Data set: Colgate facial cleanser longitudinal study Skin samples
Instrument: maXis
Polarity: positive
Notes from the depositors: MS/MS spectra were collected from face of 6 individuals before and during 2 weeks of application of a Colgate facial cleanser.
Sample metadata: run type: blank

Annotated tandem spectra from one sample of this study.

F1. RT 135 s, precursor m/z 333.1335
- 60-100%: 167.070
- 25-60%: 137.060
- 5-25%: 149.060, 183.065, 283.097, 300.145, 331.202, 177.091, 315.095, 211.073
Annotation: Composition C18H21O6+; not identified further.
Fragment ions: 137.060 C8H9O2+ (C10H12O4 lost); 149.060 C9H9O2+ (C9H12O4 lost); 167.070 C9H11O3+ (C9H10O3 lost); 177.091 C11H13O2+ (C7H8O4 lost); 183.065 C9H11O4+ (C9H10O2 lost); 283.097 C17H15O4+ (CH6O2 lost)

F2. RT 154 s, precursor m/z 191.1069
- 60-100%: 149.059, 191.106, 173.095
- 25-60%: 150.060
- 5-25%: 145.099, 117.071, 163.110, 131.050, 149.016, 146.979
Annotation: Composition C12H15O2+; not identified further. May be an in-source fragment.
Fragment ions: 117.071 C9H9+ (C3H6O2 lost); 131.050 C9H7O+ (C3H8O lost); 149.059 C9H9O2+ (C3H6 lost); 173.095 C12H13O+ (H2O lost); 191.106 C12H15O2+ (precursor)

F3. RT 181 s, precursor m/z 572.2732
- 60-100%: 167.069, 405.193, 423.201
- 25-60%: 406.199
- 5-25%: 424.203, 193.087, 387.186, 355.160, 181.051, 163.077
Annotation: Composition C27H42NO12+; not identified further. Class: Lignan glycosides.
Fragment ions: 167.069 C9H11O3+; 193.087 C11H13O3+; 355.160 C14H27O10+; 387.186 C15H31O11+ (C12H11NO lost); 406.199 C25H28NO4+ (C2H14O8 lost); 423.201 C22H31O8+ (C5H11NO4 lost)

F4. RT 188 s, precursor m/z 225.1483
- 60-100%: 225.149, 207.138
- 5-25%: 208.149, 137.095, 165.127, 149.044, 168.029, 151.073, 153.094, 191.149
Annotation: Composition C13H21O3+; not identified further.
Fragment ions: 137.095 C9H13O+ (C4H8O2 lost); 165.127 C11H17O+ (C2H4O2 lost); 207.138 C13H19O2+ (H2O lost); 225.149 C13H21O3+ (precursor)

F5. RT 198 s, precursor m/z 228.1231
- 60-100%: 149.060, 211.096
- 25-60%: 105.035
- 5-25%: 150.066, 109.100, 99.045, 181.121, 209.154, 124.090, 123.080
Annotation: Composition C11H18NO4+; not identified further. Class: Benzene and substituted derivatives.
Fragment ions: 99.045 C5H7O2+ (C6H11NO2 lost); 105.035 C7H5O+ (C4H13NO3 lost); 109.100 C8H13+ (C3H5NO4 lost); 123.080 C8H11O+ (C3H7NO3 lost); 149.060 C9H9O2+ (C2H9NO2 lost); 211.096 C11H15O4+ (NH3 lost)

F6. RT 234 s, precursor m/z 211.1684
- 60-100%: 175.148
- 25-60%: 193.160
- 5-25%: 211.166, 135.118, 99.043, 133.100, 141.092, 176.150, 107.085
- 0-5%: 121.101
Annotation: C13H23O2+; most likely C13H22O2 as [M+H]+. No structure assigned.
Fragment ions: 99.043 C5H7O2+ (C8H16 lost); 107.085 C8H11+ (C5H12O2 lost); 121.101 C9H13+ (C4H10O2 lost); 133.100 C10H13+ (C3H10O2 lost); 135.118 C10H15+ (C3H8O2 lost); 175.148 C13H19+ (2 H2O lost)

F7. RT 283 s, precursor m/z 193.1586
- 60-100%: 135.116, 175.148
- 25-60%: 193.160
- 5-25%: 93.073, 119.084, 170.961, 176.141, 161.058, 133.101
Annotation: Composition C13H21O+; not identified further.
Fragment ions: 119.084 C9H11+ (C4H10O lost); 133.101 C10H13+ (C3H8O lost); 135.116 C10H15+ (C3H6O lost); 175.148 C13H19+ (H2O lost); 193.160 C13H21O+ (precursor)

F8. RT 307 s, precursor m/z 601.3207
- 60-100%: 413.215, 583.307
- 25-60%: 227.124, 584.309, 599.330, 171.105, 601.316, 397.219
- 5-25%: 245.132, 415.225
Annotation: Ion C28H39F2N10O3+; neutral C28H38F2N10O3, RDBE 14; structure open.
Fragment ions: 583.307 C28H37F2N10O2+ (H2O lost); 601.316 C28H39F2N10O3+ (precursor)

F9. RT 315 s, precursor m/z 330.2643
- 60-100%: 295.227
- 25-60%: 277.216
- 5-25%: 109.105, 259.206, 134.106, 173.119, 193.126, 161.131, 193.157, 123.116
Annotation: Composition C18H36NO4+; not identified further.
Fragment ions: 123.116 C9H15+; 161.131 C12H17+ (C6H19NO4 lost); 259.206 C18H27O+ (H9NO3 lost); 277.216 C18H29O2+ (2 H2O + NH3 lost); 295.227 C18H31O3+ (H2O + NH3 lost)

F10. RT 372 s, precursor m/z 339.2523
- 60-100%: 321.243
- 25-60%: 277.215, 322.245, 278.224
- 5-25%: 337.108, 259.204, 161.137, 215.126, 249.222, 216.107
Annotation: Composition C20H35O4+; not identified further.
Fragment ions: 215.126 C11H19O4+ (C9H16 lost); 249.222 C17H29O+ (C3H6O3 lost); 259.204 C18H27O+ (C2H8O3 lost); 277.215 C18H29O2+ (C2H6O2 lost); 321.243 C20H33O3+ (H2O lost)

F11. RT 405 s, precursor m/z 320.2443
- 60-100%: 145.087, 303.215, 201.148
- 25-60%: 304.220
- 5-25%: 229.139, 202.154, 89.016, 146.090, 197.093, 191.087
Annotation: C16H34NO5+; most likely C16H30O5 as [M+NH4]+. No structure assigned.
Fragment ions: 145.087 C7H13O3+ (C9H21NO2 lost); 201.148 C11H21O3+ (C5H13NO2 lost); 303.215 C16H31O5+ (NH3 lost)

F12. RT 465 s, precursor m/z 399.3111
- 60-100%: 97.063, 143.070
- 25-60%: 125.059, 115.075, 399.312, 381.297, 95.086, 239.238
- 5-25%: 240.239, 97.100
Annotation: C23H43O5+; most likely C23H42O5 as [M+H]+. No structure assigned.
Fragment ions: 95.086 C7H11+; 97.063 C6H9O+; 97.100 C7H13+; 115.075 C6H11O2+; 125.059 C7H9O2+; 143.070 C7H11O3+; 239.238 C16H31O+ (C7H12O4 lost); 381.297 C23H41O4+ (H2O lost); 399.312 C23H43O5+ (precursor)

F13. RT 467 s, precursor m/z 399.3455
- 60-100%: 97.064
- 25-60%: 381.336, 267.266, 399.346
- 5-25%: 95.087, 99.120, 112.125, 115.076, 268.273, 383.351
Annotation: Composition C24H47O4+; not identified further. Class: Fatty Acyls.
Fragment ions: 97.064 C6H9O+; 115.076 C6H11O2+; 267.266 C18H35O+ (C6H12O3 lost); 381.336 C24H45O3+ (H2O lost); 399.346 C24H47O4+ (precursor)

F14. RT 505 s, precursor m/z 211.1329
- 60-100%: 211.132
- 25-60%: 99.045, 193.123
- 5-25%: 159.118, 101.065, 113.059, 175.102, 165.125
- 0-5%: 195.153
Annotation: Composition C12H19O3+; not identified further.
Fragment ions: 99.045 C5H7O2+ (C7H12O lost); 113.059 C6H9O2+ (C6H10O lost); 193.123 C12H17O2+ (H2O lost); 211.132 C12H19O3+ (precursor)

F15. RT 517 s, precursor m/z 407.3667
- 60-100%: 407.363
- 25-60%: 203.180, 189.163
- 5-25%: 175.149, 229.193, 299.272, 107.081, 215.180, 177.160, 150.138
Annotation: Composition C30H47+; not identified further.
Fragment ions: 175.149 C13H19+; 189.163 C14H21+; 203.180 C15H23+; 215.180 C16H23+ (C14H24 lost); 229.193 C17H25+ (C13H22 lost); 299.272 C22H35+ (C8H12 lost); 407.363 C30H47+ (precursor)

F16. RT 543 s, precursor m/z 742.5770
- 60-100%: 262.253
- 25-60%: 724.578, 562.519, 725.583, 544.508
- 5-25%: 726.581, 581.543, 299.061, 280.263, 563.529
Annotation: C42H80NO9+; most likely C42H79NO9 as [M+H]+. No structure assigned. Class: Sphingolipids.
Fragment ions: 262.253 C18H32N+; 280.263 C18H34NO+; 544.508 C36H66NO2+ (C6H14O7 lost); 562.519 C36H68NO3+ (C6H12O6 lost)

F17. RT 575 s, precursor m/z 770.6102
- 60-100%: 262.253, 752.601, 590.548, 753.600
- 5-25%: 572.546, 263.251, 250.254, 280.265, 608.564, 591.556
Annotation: C44H84NO9+; most likely C44H83NO9 as [M+H]+. No structure assigned. Class: Sphingolipids.
Fragment ions: 250.254 C17H32N+; 262.253 C18H32N+; 280.265 C18H34NO+; 590.548 C38H72NO3+ (C6H12O6 lost); 608.564 C38H74NO4+ (C6H10O5 lost); 752.601 C44H82NO8+ (H2O lost)
